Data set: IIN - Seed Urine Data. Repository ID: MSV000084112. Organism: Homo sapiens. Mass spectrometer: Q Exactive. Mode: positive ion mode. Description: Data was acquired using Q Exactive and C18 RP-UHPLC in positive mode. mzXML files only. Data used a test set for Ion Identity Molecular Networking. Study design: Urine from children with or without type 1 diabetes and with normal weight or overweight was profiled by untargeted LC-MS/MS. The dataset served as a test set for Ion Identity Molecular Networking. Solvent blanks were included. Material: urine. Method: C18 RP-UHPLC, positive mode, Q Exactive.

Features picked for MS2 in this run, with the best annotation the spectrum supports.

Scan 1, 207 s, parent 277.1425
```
81.070 = 74 "C6H9+ loss of C10H12O4"
93.070 = 34 "C7H9+ loss of C9H12O4"
95.086 = 44 "C7H11+ loss of C9H10O4"
105.070 = 54 "C8H9+ loss of C8H12O4"
107.086 = 26 "C8H11+ loss of C8H10O4"
119.086 = 31 "C9H11+ loss of C7H10O4"
131.086 = 44 "C10H11+ loss of C6H10O4"
133.101 = 23 "C10H13+ loss of C6H8O4"
143.086 = 36 "C11H11+ loss of C5H10O4"
145.101 = 32 "C11H13+ loss of C5H8O4"
147.117 = 25 "C11H15+ loss of C5H6O4"
157.101 = 26 "C12H13+ loss of C4H8O4"
159.117 = 89 "C12H15+ loss of C4H6O4"
161.133 = 76 "C12H17+ loss of C4H4O4"
171.116 = 34 "C13H15+ loss of C3H6O4"
173.133 = 46 "C13H17+ loss of C3H4O4"
185.133 = 40 "C14H17+ loss of C2H4O4"
189.127 = 19 "C13H17O+ loss of C3H4O3"
195.117 = 40 "C15H15+ loss of CH6O4"
201.127 = 56 "C14H17O+ loss of C2H4O3"
202.135 = 55 "C14H18O+•"
203.143 = 19 "C14H19O+ loss of C2H2O3"
213.128 = 43 "C15H17O+ loss of CH2O2 + H2O"
230.157 = 20
231.137 = 32 "C15H19O2+ loss of CH2O2"
241.122 = 44 "C16H17O2+ loss of 2 H2O"
259.133 = 57 "C16H19O3+ loss of H2O"
277.142 = 100 "C16H21O4+ precursor"
```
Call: Best ion formula, uncertain: C16H21O4+.

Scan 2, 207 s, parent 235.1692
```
55.055 = 41 "C4H7+ loss of C11H16O2"
67.055 = 18 "C5H7+ loss of C10H16O2"
69.070 = 18 "C5H9+ loss of C10H14O2"
79.054 = 15 "C6H7+ loss of C9H16O2"
81.070 = 60 "C6H9+ loss of C9H14O2"
83.086 = 27 "C6H11+ loss of C9H12O2"
91.054 = 14 "C7H7+ loss of C8H16O2"
93.070 = 30 "C7H9+ loss of C8H14O2"
95.086 = 39 "C7H11+ loss of C8H12O2"
97.101 = 96 "C7H13+ loss of C8H10O2"
105.070 = 42 "C8H9+ loss of C7H14O2"
107.086 = 50 "C8H11+ loss of C7H12O2"
109.101 = 20 "C8H13+ loss of C7H10O2"
119.086 = 41 "C9H11+ loss of C6H12O2"
121.101 = 31 "C9H13+ loss of C6H10O2"
125.096 = 100 "C8H13O+ loss of C7H10O"
133.101 = 39 "C10H13+ loss of C5H10O2"
143.107 = 36 "C8H15O2+ loss of C7H8"
147.117 = 35 "C11H15+ loss of C4H8O2"
161.133 = 78 "C12H17+ loss of C3H6O2"
171.117 = 25 "C13H15+ loss of C2H8O2"
175.112 = 16 "C12H15O+ loss of C3H8O"
189.127 = 22 "C13H17O+ loss of C2H6O"
189.164 = 20 "C14H21+ loss of CH2O2"
207.174 = 24 "C14H23O+ loss of CO"
217.123 = 35
217.158 = 19 "C15H21O+ loss of H2O"
235.169 = 45 "C15H23O2+ precursor"
```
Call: The ion is C15H23O2+.

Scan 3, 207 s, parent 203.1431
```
55.055 = 9 "C4H7+ loss of C10H12O"
69.070 = 7 "C5H9+ loss of C9H10O"
81.070 = 31 "C6H9+ loss of C8H10O"
91.054 = 8 "C7H7+ loss of C7H12O"
93.070 = 16 "C7H9+ loss of C7H10O"
95.086 = 17 "C7H11+ loss of C7H8O"
97.101 = 7 "C7H13+ loss of C7H6O"
105.070 = 17 "C8H9+ loss of C6H10O"
107.085 = 10 "C8H11+ loss of C6H8O"
119.086 = 18 "C9H11+ loss of C5H8O"
121.065 = 11 "C8H9O+ loss of C6H10"
121.101 = 11 "C9H13+ loss of C5H6O"
126.055 = 11
129.070 = 10 "C10H9+ loss of C4H10O"
133.101 = 8 "C10H13+ loss of C4H6O"
138.055 = 22
142.159 = 8
143.086 = 32 "C11H11+ loss of C3H8O"
145.101 = 7 "C11H13+ loss of C3H6O"
147.080 = 21 "C10H11O+ loss of C4H8"
147.117 = 11 "C11H15+ loss of C3H4O"
157.101 = 21 "C12H13+ loss of C2H6O"
159.117 = 11 "C12H15+ loss of C2H4O"
161.096 = 13 "C11H13O+ loss of C3H6"
161.133 = 7 "C12H17+ loss of C2H2O"
184.133 = 10
185.133 = 62 "C14H17+ loss of H2O"
203.143 = 100 "C14H19O+ precursor"
```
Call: The ion is C14H19O+. Co-elutes with 1, which gives this ion as a fragment: possibly formed in the source.

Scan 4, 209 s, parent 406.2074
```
69.070 = 4
79.054 = 6 "C6H7+"
81.070 = 34 "C6H9+"
86.097 = 6
88.039 = 4
93.070 = 21 "C7H9+"
95.086 = 11 "C7H11+"
107.086 = 21 "C8H11+"
112.076 = 4
121.065 = 4 "C8H9O+"
121.101 = 5 "C9H13+"
125.060 = 10 "C7H9O2+"
133.101 = 9 "C10H13+"
135.117 = 100 "C10H15+"
136.120 = 4
139.075 = 26 "C8H11O2+"
141.018 = 9 "C6H5O4+"
149.133 = 23 "C11H17+"
159.117 = 8 "C12H15+"
177.128 = 39 "C12H17O+"
195.138 = 63 "C12H19O2+"
213.148 = 8 "C12H21O3+ loss of C6H11NO6"
217.086 = 5 "C13H13O3+ loss of C5H19NO6"
231.065 = 9
231.136 = 5
233.027 = 31
247.097 = 4
322.074 = 5
```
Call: The ion is C18H32NO9+.

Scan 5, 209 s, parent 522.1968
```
85.029 = 6 "C4H5O2+"
107.049 = 32 "C7H7O+"
121.029 = 6 "C7H5O2+"
121.065 = 19 "C8H9O+"
131.049 = 22 "C9H7O+"
133.065 = 17 "C9H9O+"
135.044 = 2
137.060 = 45 "C8H9O2+"
141.018 = 6 "C6H5O4+"
147.044 = 8 "C9H7O2+"
147.117 = 2
149.060 = 8 "C9H9O2+"
159.080 = 3
163.076 = 31 "C10H11O2+"
165.055 = 3
175.076 = 10 "C11H11O2+"
233.096 = 16 "C17H13O+"
251.108 = 6
261.091 = 31 "C18H13O2+"
269.117 = 10 "C17H17O3+"
275.106 = 9 "C19H15O2+"
275.201 = 6 "C18H27O2+"
279.101 = 8 "C18H15O3+"
293.117 = 45 "C19H17O3+"
311.127 = 100 "C19H19O4+"
312.131 = 8
329.138 = 78 "C19H21O5+ loss of C6H11NO6"
330.142 = 6
```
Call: Likely formula C25H28O11 ([M+NH4]+, ion C25H32NO11+). Class: Lignan glycosides.

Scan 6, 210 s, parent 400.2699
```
60.081 = 18 "C3H10N+"
67.055 = 6 "C5H7+"
69.070 = 7 "C5H9+"
71.086 = 5 "C5H11+"
79.054 = 7 "C6H7+"
81.070 = 12 "C6H9+"
83.086 = 3 "C6H11+"
85.029 = 53 "C4H5O2+"
85.065 = 6 "C5H9O+"
87.044 = 12 "C4H7O2+"
91.054 = 3 "C7H7+"
93.070 = 10 "C7H9+"
95.085 = 13 "C7H11+"
107.049 = 6 "C7H7O+"
107.086 = 10 "C8H11+"
109.101 = 8 "C8H13+"
119.086 = 9 "C9H11+"
121.101 = 7 "C9H13+"
133.065 = 7 "C9H9O+"
133.101 = 8 "C10H13+"
144.102 = 5 "C7H14NO2+"
161.133 = 15 "C12H17+"
165.091 = 3 "C10H13O2+"
179.107 = 5 "C11H15O2+"
213.076 = 8 "C10H13O5+ loss of C11H25NO"
224.129 = 7
225.148 = 7 "C13H21O3+ loss of C8H17NO3"
400.271 = 100 "C21H38NO6+ precursor"
```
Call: acylcarnitine; CAR 14:2;O2; C21H37NO6; [M+H]+.

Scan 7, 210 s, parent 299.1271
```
85.029 = 3
105.070 = 3 "C8H9+ loss of C10H10O4"
107.049 = 75 "C7H7O+ (*Cc1cccc(O)c1)"
108.052 = 2
121.065 = 3 "C8H9O+ loss of C10H10O3"
133.065 = 100 "C9H9O+ loss of C9H10O3"
134.068 = 4
145.065 = 9 "C10H9O+ loss of C8H10O3"
149.060 = 9 "C9H9O2+ loss of C9H10O2"
159.081 = 4 "C11H11O+ loss of C7H8O3"
235.112 = 4 "C17H15O+ loss of CH2O2 + H2O"
245.096 = 8 "C18H13O+ loss of 3 H2O"
263.106 = 18 "C18H15O2+ loss of 2 H2O"
281.117 = 10 "C18H17O3+ loss of H2O"
299.127 = 3 "C18H19O4+ precursor"
```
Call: Enterolactone, C18H18O4, [M+H]+, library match (level 2). SMILES O=C1OCC(Cc2cccc(O)c2)C1Cc1cccc(O)c1. Class: Lignans, neolignans and related compounds / Furanoid lignans.

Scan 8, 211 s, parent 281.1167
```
105.070 = 3
107.049 = 6 "C7H7O+ loss of C11H10O2"
133.065 = 100 "C9H9O+ loss of C9H8O2"
134.068 = 5
149.060 = 10 "C9H9O2+ loss of C9H8O"
245.096 = 6 "C18H13O+ loss of 2 H2O"
263.106 = 16 "C18H15O2+ loss of H2O"
281.117 = 21 "C18H17O3+ precursor"
```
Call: The ion is C18H17O3+. Class: Furanoid lignans.
